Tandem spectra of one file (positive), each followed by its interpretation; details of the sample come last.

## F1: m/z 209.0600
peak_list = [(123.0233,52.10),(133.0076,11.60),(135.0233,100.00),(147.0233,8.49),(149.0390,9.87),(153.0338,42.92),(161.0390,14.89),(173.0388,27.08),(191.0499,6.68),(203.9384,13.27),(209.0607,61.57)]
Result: Formula only (level 4): ion C14H9O2+; adduct uncertain. Observed at 118 s.

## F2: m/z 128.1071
peak_list = [(55.0549,15.14,"C4H7+ (C3H7NO lost)"),(55.9350,8.66),(58.0293,19.14,"C2H4NO+ (C5H10 lost)"),(58.0659,5.56,"C3H8N+ (C4H6O lost)"),(60.0450,10.65,"C2H6NO+ (C5H8 lost)"),(69.0705,10.67,"C5H9+ (C2H5NO lost)"),(72.0814,30.76,"C4H10N+ (C3H4O lost)"),(82.0650,5.01,"C5H8N+ (C2H6O lost)"),(83.0859,12.15,"C6H11+ (CH3NO lost)"),(86.0968,8.58,"C5H12N+ (C2H2O lost)"),(111.0925,3.73),(128.1071,100.00,"C7H14NO+ (precursor)")]
Result: The ion is C7H14NO+. Confidence 0.97. Observed at 123 s.

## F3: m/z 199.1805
peak_list = [(72.0450,8.01,"C3H6NO+ (C8H17N lost)"),(74.0970,100.00,"C4H12N+ (C7H11NO lost)"),(83.0862,6.37,"C6H11+ (C5H12N2O lost)"),(100.0760,29.49,"C5H10NO+ (C6H13N lost)"),(199.1806,19.62,"C11H23N2O+ (precursor)")]
Result: Likely formula C11H22N2O ([M+H]+, ion C11H23N2O+). Confidence 0.96. Observed at 108 s.
Chance of each structure for C11H22N2O [M+H]+: 3-cyclohexyl-1,1-diethylurea, CCN(CC)C(=O)NC1CCCCC1: 20% | something else: 80%

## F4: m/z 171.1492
peak_list = [(55.0549,9.88,"C4H7+ (C5H12N2O lost)"),(72.0450,96.14,"C3H6NO+ (C6H13N lost)"),(83.0861,24.27,"C6H11+ (C3H8N2O lost)"),(89.0714,100.00,"C3H9N2O+ (C6H10 lost)"),(171.1491,84.47,"C9H19N2O+ (precursor)")]
Result: Likely formula C9H18N2O ([M+H]+, ion C9H19N2O+). Confidence 0.91. Observed at 103 s.
Chance of each structure for C9H18N2O [M+H]+: 3-Cyclohexyl-1,1-dimethylurea, CN(C)C(=O)NC1CCCCC1: 28% | something else: 72%

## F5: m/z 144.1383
peak_list = [(55.9351,11.95),(57.0706,12.05,"C4H9+ (C4H9NO lost)"),(61.0110,7.81),(70.0658,43.38,"C4H8N+ (C4H10O lost)"),(79.0215,12.89),(88.0763,100.00,"C4H10NO+ (C4H8 lost)"),(95.0169,5.75),(97.0082,12.38),(116.9724,18.95),(121.0686,7.83),(132.8558,5.63),(144.1387,14.43,"C8H18NO+ (precursor)")]
Result: Likely formula C8H17NO ([M+H]+, ion C8H18NO+). Confidence 0.91. Observed at 107 s.

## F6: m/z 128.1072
peak_list = [(55.0549,15.01,"C4H7+ (C3H7NO lost)"),(55.0577,4.64),(55.9351,6.68),(58.0295,23.19,"C2H4NO+ (C5H10 lost)"),(58.0658,7.60,"C3H8N+ (C4H6O lost)"),(60.0450,11.57,"C2H6NO+ (C5H8 lost)"),(69.0704,12.14,"C5H9+ (C2H5NO lost)"),(72.0815,39.16,"C4H10N+ (C3H4O lost)"),(82.0657,4.70,"C5H8N+ (C2H6O lost)"),(83.0859,14.14,"C6H11+ (CH3NO lost)"),(86.0968,6.61,"C5H12N+ (C2H2O lost)"),(100.0758,6.08,"C5H10NO+ (C2H4 lost)"),(128.1071,100.00,"C7H14NO+ (precursor)")]
Result: The ion is C7H14NO+. Confidence 0.97. Observed at 116 s.

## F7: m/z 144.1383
peak_list = [(55.9351,14.92),(57.0705,12.78,"C4H9+ (C4H9NO lost)"),(61.0109,14.73),(70.0659,40.70,"C4H8N+ (C4H10O lost)"),(71.0498,11.68,"C4H7O+ (C4H11N lost)"),(79.0215,21.07),(88.0762,100.00,"C4H10NO+ (C4H8 lost)"),(95.0155,5.52),(97.0077,9.03),(116.9719,20.61),(121.0678,7.10),(128.1112,5.77),(144.1384,11.73,"C8H18NO+ (precursor)")]
Result: Likely formula C8H17NO ([M+H]+, ion C8H18NO+). Confidence 0.91. Observed at 112 s.

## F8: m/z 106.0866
peak_list = [(57.0749,5.60),(70.0658,100.00,"C4H8N+ (2 H2O lost)"),(71.9051,4.80),(88.0763,85.74,"C4H10NO+ (H2O lost)"),(106.0868,59.28,"C4H12NO2+ (precursor)")]
Result: Likely formula C4H11NO2 ([M+H]+, ion C4H12NO2+). Confidence 0.96. Observed at 112 s.
Chance of each structure for C4H11NO2 [M+H]+: Diethanolamine, OCCNCCO: 14% | 1-[hydroxy(methyl)amino]propan-2-ol, CC(O)CN(C)O: 11% | 1-aminobutane-1,3-diol, CC(O)CC(N)O: 5% | 1-(methylamino)propane-2,2-diol, CNCC(C)(O)O: 4% | 2-(methylamino)propane-1,1-diol, CNC(C)C(O)O: 3% | something else: 63%

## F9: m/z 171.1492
peak_list = [(55.0549,11.52,"C4H7+ (C5H12N2O lost)"),(72.0450,92.33,"C3H6NO+ (C6H13N lost)"),(83.0860,24.06,"C6H11+ (C3H8N2O lost)"),(89.0714,100.00,"C3H9N2O+ (C6H10 lost)"),(171.1491,88.38,"C9H19N2O+ (precursor)")]
Result: Likely formula C9H18N2O ([M+H]+, ion C9H19N2O+). Confidence 0.91. Observed at 119 s.
Chance of each structure for C9H18N2O [M+H]+: 3-Cyclohexyl-1,1-dimethylurea, CN(C)C(=O)NC1CCCCC1: 28% | something else: 72%

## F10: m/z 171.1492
peak_list = [(55.0549,9.67,"C4H7+ (C5H12N2O lost)"),(72.0450,90.58,"C3H6NO+ (C6H13N lost)"),(83.0861,25.44,"C6H11+ (C3H8N2O lost)"),(89.0714,100.00,"C3H9N2O+ (C6H10 lost)"),(171.1492,90.53,"C9H19N2O+ (precursor)")]
Result: Likely formula C9H18N2O ([M+H]+, ion C9H19N2O+). Confidence 0.90. Observed at 109 s.
Chance of each structure for C9H18N2O [M+H]+: 3-Cyclohexyl-1,1-dimethylurea, CN(C)C(=O)NC1CCCCC1: 28% | something else: 72%

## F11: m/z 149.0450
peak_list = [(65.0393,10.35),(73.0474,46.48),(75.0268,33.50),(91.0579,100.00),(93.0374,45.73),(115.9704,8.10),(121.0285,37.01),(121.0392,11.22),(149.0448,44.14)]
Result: Not annotated. Observed at 114 s.

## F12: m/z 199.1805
peak_list = [(72.0451,5.65,"C3H6NO+ (C8H17N lost)"),(74.0970,100.00,"C4H12N+ (C7H11NO lost)"),(83.0862,5.38,"C6H11+ (C5H12N2O lost)"),(100.0760,28.12,"C5H10NO+ (C6H13N lost)"),(199.1805,24.33,"C11H23N2O+ (precursor)")]
Result: Likely formula C11H22N2O ([M+H]+, ion C11H23N2O+). Confidence 0.96. Observed at 119 s.
Chance of each structure for C11H22N2O [M+H]+: 3-cyclohexyl-1,1-diethylurea, CCN(CC)C(=O)NC1CCCCC1: 20% | something else: 80%

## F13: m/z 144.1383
peak_list = [(55.9351,17.24),(57.0705,16.80,"C4H9+ (C4H9NO lost)"),(61.0111,11.78),(70.0656,46.80,"C4H8N+ (C4H10O lost)"),(79.0214,21.29),(87.8885,6.02),(88.0761,100.00,"C4H10NO+ (C4H8 lost)"),(97.0079,13.81),(116.9720,20.28),(121.0678,6.79),(144.1385,7.48,"C8H18NO+ (precursor)")]
Result: Likely formula C8H17NO ([M+H]+, ion C8H18NO+). Confidence 0.91. Observed at 117 s.

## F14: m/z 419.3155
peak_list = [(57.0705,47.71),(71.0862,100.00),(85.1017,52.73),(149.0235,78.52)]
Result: Unknown. Observed at 123 s.

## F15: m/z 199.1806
peak_list = [(72.0451,5.80,"C3H6NO+ (C8H17N lost)"),(74.0970,100.00,"C4H12N+ (C7H11NO lost)"),(83.0860,6.68,"C6H11+ (C5H12N2O lost)"),(100.0761,27.49,"C5H10NO+ (C6H13N lost)"),(199.1805,25.32,"C11H23N2O+ (precursor)")]
Result: Likely formula C11H22N2O ([M+H]+, ion C11H23N2O+). Confidence 0.96. Observed at 114 s.
Chance of each structure for C11H22N2O [M+H]+: 3-cyclohexyl-1,1-diethylurea, CCN(CC)C(=O)NC1CCCCC1: 20% | something else: 80%

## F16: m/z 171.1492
peak_list = [(55.0549,8.58,"C4H7+ (C5H12N2O lost)"),(72.0450,89.99,"C3H6NO+ (C6H13N lost)"),(83.0861,28.03,"C6H11+ (C3H8N2O lost)"),(89.0714,100.00,"C3H9N2O+ (C6H10 lost)"),(171.1492,85.01,"C9H19N2O+ (precursor)")]
Result: Likely formula C9H18N2O ([M+H]+, ion C9H19N2O+). Confidence 0.91. Observed at 114 s.
Chance of each structure for C9H18N2O [M+H]+: 3-Cyclohexyl-1,1-dimethylurea, CN(C)C(=O)NC1CCCCC1: 28% | something else: 72%

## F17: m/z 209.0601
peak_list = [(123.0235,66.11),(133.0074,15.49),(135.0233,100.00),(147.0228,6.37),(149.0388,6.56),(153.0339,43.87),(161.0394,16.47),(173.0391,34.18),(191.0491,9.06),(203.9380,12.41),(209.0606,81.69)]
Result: Precursor ion composition C14H9O2+; no structure assigned. Observed at 108 s.

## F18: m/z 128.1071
peak_list = [(55.0549,9.19,"C4H7+ (C3H7NO lost)"),(55.9349,6.04),(58.0294,27.86,"C2H4NO+ (C5H10 lost)"),(58.0657,5.40,"C3H8N+ (C4H6O lost)"),(60.0449,11.27,"C2H6NO+ (C5H8 lost)"),(69.0706,9.08,"C5H9+ (C2H5NO lost)"),(72.0815,38.23,"C4H10N+ (C3H4O lost)"),(83.0858,14.76,"C6H11+ (CH3NO lost)"),(86.0967,10.20,"C5H12N+ (C2H2O lost)"),(100.0760,5.53,"C5H10NO+ (C2H4 lost)"),(128.1072,100.00,"C7H14NO+ (precursor)")]
Result: The ion is C7H14NO+. Confidence 0.97. Observed at 108 s.

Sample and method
Mass spectrometer: Q Exactive HF
Preparation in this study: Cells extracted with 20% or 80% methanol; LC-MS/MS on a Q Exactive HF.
Run details: medium: LB; run type: medium control; extract: 20% methanol
Project: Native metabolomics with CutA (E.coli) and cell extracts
